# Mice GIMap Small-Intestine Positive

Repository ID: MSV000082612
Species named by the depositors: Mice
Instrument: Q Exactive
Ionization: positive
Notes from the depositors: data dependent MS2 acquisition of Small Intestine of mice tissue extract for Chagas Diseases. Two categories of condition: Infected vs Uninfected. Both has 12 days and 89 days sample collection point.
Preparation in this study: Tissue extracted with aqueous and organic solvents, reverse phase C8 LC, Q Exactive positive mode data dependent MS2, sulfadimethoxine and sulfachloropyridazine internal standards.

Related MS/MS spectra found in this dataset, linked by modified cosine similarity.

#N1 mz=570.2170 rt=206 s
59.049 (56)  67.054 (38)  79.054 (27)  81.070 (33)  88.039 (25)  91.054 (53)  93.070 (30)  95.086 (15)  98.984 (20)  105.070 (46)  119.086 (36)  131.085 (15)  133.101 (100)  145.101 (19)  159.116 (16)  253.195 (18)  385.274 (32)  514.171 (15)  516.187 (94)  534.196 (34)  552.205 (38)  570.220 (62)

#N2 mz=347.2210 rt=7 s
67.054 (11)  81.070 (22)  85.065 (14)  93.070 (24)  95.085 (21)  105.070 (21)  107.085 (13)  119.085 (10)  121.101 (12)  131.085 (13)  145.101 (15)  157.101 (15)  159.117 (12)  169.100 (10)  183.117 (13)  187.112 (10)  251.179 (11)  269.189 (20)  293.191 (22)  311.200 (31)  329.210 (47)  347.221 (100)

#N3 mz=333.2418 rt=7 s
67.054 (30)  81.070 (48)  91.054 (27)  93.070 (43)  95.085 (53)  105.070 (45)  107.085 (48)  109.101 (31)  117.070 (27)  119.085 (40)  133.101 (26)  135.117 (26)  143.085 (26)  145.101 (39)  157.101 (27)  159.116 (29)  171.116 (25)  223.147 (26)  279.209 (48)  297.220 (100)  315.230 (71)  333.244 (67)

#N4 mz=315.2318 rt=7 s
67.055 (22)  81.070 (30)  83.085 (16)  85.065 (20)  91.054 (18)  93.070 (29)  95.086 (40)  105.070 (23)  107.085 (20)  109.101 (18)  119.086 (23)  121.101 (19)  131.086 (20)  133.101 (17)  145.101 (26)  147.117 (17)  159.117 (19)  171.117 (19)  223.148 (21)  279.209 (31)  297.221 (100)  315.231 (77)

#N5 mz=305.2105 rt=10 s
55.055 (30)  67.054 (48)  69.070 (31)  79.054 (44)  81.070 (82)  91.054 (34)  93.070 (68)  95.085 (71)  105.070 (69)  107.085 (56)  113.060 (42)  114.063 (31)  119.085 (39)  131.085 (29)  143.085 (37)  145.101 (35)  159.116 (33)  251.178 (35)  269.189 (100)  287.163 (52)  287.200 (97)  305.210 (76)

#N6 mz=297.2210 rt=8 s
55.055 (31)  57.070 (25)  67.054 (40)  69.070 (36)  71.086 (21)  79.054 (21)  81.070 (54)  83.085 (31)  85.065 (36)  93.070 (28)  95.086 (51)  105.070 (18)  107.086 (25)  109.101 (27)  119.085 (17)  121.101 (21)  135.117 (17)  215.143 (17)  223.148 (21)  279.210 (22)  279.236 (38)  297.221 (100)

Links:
N3 vs N4: delta m/z 18.010, +H2O
N3 vs N5: delta m/z 28.031, +C2H4
N2 vs N3: delta m/z 13.979, +O -H2
N1 vs N3: delta m/z 236.975, +C5H3NO10
N4 vs N6: delta m/z 18.011, +H2O

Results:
N3: Level 3: C21H32O3 | [M+H]+ | Alfaxalone or isomer | CC(=O)C1CCC2C3CCC4CC(O)CCC4(C)C3C(=O)CC12C
N4: Ion formula C21H31O2+; adduct and structure open.
N5: Ion formula C19H29O3+; adduct and structure open.
N2: Ion formula C21H31O4+; adduct and structure open.
N1: The ion is best explained as C26H36NO13+.
N6: Level 4: C21H29O+.
